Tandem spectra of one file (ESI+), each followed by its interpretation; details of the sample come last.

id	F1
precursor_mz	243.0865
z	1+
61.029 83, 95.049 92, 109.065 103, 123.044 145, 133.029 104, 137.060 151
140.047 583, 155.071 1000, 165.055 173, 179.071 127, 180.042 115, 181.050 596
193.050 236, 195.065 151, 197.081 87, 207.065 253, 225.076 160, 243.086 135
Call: C11H15O6+; most likely C11H14O6 as [M+H]+. No structure assigned. Likely class: Organooxygen compounds. Confidence 0.99. Eluted at 60 s.
Fragment ions: m/z 61.029 C2H5O2+ | m/z 95.049 C6H7O+ | m/z 109.065 C7H9O+ | m/z 123.044 C7H7O2+ | m/z 133.029 C8H5O2+ | m/z 137.060 C8H9O2+ | m/z 140.047 C7H8O3+• | m/z 155.071 C8H11O3+ loss of C3H4O3 | m/z 165.055 C9H9O3+ loss of C2H6O3 | m/z 179.071 C10H11O3+ loss of CH2O2 + H2O | m/z 180.042 C9H8O4+• | m/z 181.050 C9H9O4+ loss of C2H6O2 | m/z 193.050 C10H9O4+ loss of CH6O2 | m/z 195.065 C10H11O4+ loss of CH4O2 | m/z 197.081 C10H13O4+ loss of CH2O2 | m/z 207.065 C11H11O4+ loss of 2 H2O | m/z 225.076 C11H13O5+ loss of H2O | m/z 243.086 C11H15O6+ precursor
Ranked candidates for C11H14O6 [M+H]+: 2,3-dihydroxy-1-(4-hydroxy-3,5-dimethoxyphenyl)propan-1-one, COc1cc(C(=O)C(O)CO)cc(OC)c1O: 0.48 | methyl 2-hydroxy-2-(4-hydroxy-3,5-dimethoxyphenyl)acetate, COC(=O)C(O)c1cc(OC)c(O)c(OC)c1: 0.04 | none of these: 0.48

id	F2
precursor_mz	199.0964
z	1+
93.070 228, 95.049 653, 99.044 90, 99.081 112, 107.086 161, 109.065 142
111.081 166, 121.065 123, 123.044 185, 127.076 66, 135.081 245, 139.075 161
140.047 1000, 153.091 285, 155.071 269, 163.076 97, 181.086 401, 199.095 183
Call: Ion formula C10H15O4+; adduct and structure open. Another ion of the same compound would help confirm this. Confidence 0.98. Eluted at 55 s.
Fragment ions: m/z 93.070 C7H9+ | m/z 95.049 C6H7O+ | m/z 99.044 C5H7O2+ | m/z 99.081 C6H11O+ | m/z 107.086 C8H11+ loss of C2H4O4 | m/z 109.065 C7H9O+ loss of C3H6O3 | m/z 111.081 C7H11O+ loss of C3H4O3 | m/z 121.065 C8H9O+ loss of C2H6O3 | m/z 123.044 C7H7O2+ loss of C3H8O2 | m/z 127.076 C7H11O2+ loss of C3H4O2 | m/z 135.081 C9H11O+ loss of CH2O2 + H2O | m/z 139.075 C8H11O2+ loss of C2H4O2 | m/z 140.047 C7H8O3+• | m/z 153.091 C9H13O2+ loss of CH2O2 | m/z 155.071 C8H11O3+ loss of C2H4O | m/z 163.076 C10H11O2+ loss of 2 H2O | m/z 181.086 C10H13O3+ loss of H2O | m/z 199.095 C10H15O4+ precursor

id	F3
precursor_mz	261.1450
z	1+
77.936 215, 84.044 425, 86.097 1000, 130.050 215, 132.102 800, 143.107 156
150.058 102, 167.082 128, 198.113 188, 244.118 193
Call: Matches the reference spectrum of gamma-Glutamylleucine. Formula C11H20N2O5, ion [M+H]+, structure CC(C)CC(N=C(O)CCC(N)C(=O)O)C(=O)O. No standard was run, so an isomer is possible. Compound class: Organic acids and derivatives / Carboxylic acids and derivatives. Eluted at 44 s.
Fragment ions: m/z 84.044 C4H6NO+ | m/z 86.097 C5H12N+ | m/z 130.050 C5H8NO3+ | m/z 132.102 C6H14NO2+ | m/z 198.113 C10H16NO3+ loss of CH5NO2 | m/z 244.118 C11H18NO5+ loss of NH3

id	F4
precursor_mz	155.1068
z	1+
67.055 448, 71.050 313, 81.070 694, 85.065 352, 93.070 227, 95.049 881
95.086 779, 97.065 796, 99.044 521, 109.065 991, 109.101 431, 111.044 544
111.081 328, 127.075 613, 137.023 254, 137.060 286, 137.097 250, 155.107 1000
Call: C9H15O2+; most likely C9H14O2 as [M+H]+. No structure assigned. Confidence 0.82. Eluted at 49 s.
Fragment ions: m/z 67.055 C5H7+ loss of C4H8O2 | m/z 71.050 C4H7O+ loss of C5H8O | m/z 81.070 C6H9+ loss of C3H6O2 | m/z 85.065 C5H9O+ loss of C4H6O | m/z 93.070 C7H9+ loss of C2H6O2 | m/z 95.049 C6H7O+ loss of C3H8O | m/z 95.086 C7H11+ loss of C2H4O2 | m/z 97.065 C6H9O+ loss of C3H6O | m/z 99.044 C5H7O2+ loss of C4H8 | m/z 109.065 C7H9O+ loss of C2H6O | m/z 109.101 C8H13+ loss of CH2O2 | m/z 111.044 C6H7O2+ loss of C3H8 | m/z 111.081 C7H11O+ loss of C2H4O | m/z 127.075 C7H11O2+ loss of C2H4 | m/z 137.097 C9H13O+ loss of H2O | m/z 155.107 C9H15O2+ precursor

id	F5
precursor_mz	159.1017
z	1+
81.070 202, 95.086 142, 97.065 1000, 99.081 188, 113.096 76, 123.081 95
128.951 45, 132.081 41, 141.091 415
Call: C8H15O3+; most likely C8H14O3 as [M+H]+. No structure assigned. Confidence 0.95. Eluted at 56 s.
Fragment ions: m/z 81.070 C6H9+ loss of C2H6O3 | m/z 95.086 C7H11+ loss of CH2O2 + H2O | m/z 97.065 C6H9O+ loss of C2H6O2 | m/z 99.081 C6H11O+ loss of C2H4O2 | m/z 113.096 C7H13O+ loss of CH2O2 | m/z 123.081 C8H11O+ loss of 2 H2O | m/z 141.091 C8H13O2+ loss of H2O

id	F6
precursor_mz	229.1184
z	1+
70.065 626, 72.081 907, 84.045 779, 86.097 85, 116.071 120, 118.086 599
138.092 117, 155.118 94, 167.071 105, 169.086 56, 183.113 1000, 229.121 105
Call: C10H17N2O4+; most likely C10H16N2O4 as [M+H]+. No structure assigned. Likely class: Carboxylic acids and derivatives. Confidence 0.96. Eluted at 38 s.
Fragment ions: m/z 70.065 C4H8N+ | m/z 72.081 C4H10N+ | m/z 84.045 C4H6NO+ | m/z 86.097 C5H12N+ | m/z 116.071 C5H10NO2+ | m/z 118.086 C5H12NO2+ | m/z 138.092 C8H12NO+ loss of C2H5NO3 | m/z 155.118 C8H15N2O+ loss of C2H2O3 | m/z 167.071 C9H11O3+ loss of CH6N2O | m/z 169.086 C9H13O3+ loss of CH4N2O | m/z 183.113 C9H15N2O2+ loss of CH2O2 | m/z 229.121 C10H17N2O4+ precursor
Ranked candidates for C10H16N2O4 [M+H]+: Pyroglutamylvaline, CC(C)C(NC(=O)C1CCC(=O)N1)C(=O)O: 0.30 | 3-(3,6-dioxo-5-propan-2-ylpiperazin-2-yl)propanoic acid, CC(C)C1NC(=O)C(CCC(=O)O)NC1=O: 0.05 | none of these: 0.65

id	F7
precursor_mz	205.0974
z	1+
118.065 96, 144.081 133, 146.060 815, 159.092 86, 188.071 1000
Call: Level 2: Tryptophan | C11H12N2O2 | [M+H]+ | NC(Cc1c[nH]c2ccccc12)C(=O)O The isomer O=C(O)CNCc1c[nH]c2ccccc12 fits about as well. Class: Organoheterocyclic compounds > Indoles and derivatives. Eluted at 46 s.
Fragment ions: m/z 118.065 C8H8N+ loss of C3H5NO2 | m/z 144.081 C10H10N+ loss of CH3NO2 | m/z 146.060 C9H8NO+ loss of C2H5NO | m/z 159.092 C10H11N2+ loss of CH2O2 | m/z 188.071 C11H10NO2+ loss of NH3

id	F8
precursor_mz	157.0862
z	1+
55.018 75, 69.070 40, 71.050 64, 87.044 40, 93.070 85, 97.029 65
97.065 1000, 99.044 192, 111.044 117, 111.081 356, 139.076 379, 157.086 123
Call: Ion formula C8H13O3+; adduct and structure open. Confidence 1.00. Eluted at 41 s.
Fragment ions: m/z 55.018 C3H3O+ | m/z 69.070 C5H9+ loss of C3H4O3 | m/z 71.050 C4H7O+ loss of C4H6O2 | m/z 87.044 C4H7O2+ loss of C4H6O | m/z 93.070 C7H9+ loss of CH2O2 + H2O | m/z 97.029 C5H5O2+ loss of C3H8O | m/z 97.065 C6H9O+ loss of C2H4O2 | m/z 99.044 C5H7O2+ loss of C3H6O | m/z 111.044 C6H7O2+ loss of C2H6O | m/z 111.081 C7H11O+ loss of CH2O2 | m/z 139.076 C8H11O2+ loss of H2O | m/z 157.086 C8H13O3+ precursor

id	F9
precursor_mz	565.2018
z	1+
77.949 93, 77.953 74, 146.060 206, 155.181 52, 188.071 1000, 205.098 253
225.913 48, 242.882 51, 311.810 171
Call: No annotation. Eluted at 59 s.

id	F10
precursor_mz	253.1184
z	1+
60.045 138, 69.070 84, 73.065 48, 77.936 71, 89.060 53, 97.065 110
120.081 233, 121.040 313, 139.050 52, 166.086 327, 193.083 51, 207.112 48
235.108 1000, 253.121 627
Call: No confident match or formula. Eluted at 42 s.

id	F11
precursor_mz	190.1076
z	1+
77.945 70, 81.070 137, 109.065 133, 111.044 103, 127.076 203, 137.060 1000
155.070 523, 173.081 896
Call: Ion formula C8H16NO4+; adduct and structure open. Confidence 1.00. Eluted at 65 s.
Fragment ions: m/z 81.070 C6H9+ | m/z 109.065 C7H9O+ loss of CH7NO3 | m/z 111.044 C6H7O2+ loss of C2H9NO2 | m/z 127.076 C7H11O2+ loss of CH5NO2 | m/z 137.060 C8H9O2+ loss of 2 H2O + NH3 | m/z 155.070 C8H11O3+ loss of H2O + NH3 | m/z 173.081 C8H13O4+ loss of NH3

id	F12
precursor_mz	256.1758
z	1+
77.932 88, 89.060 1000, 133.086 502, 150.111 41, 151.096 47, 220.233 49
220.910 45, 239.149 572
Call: Best structure, with high confidence: pentaethylene glycol, OCCOCCOCCOCCOCCO (C10H22O6, [M+NH4]+). Likely class: Organooxygen compounds. Confidence 0.90. Eluted at 36 s.
Fragment ions: m/z 89.060 C4H9O2+ (*CCOCCO) | m/z 133.086 C6H13O3+ (*CCOCCOCCO) | m/z 151.096 C6H15O4+ (*OCCOCCOCCO) | m/z 239.149 C10H23O6+ loss of NH3
Ranked candidates for C10H22O6 [M+NH4]+: pentaethylene glycol, OCCOCCOCCOCCOCCO: 0.90 | none of these: 0.10

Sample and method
Species: Homo sapiens
Acquired on: Q Exactive
Sample: material: skin swab
Project: Pharm vs Control Skin study
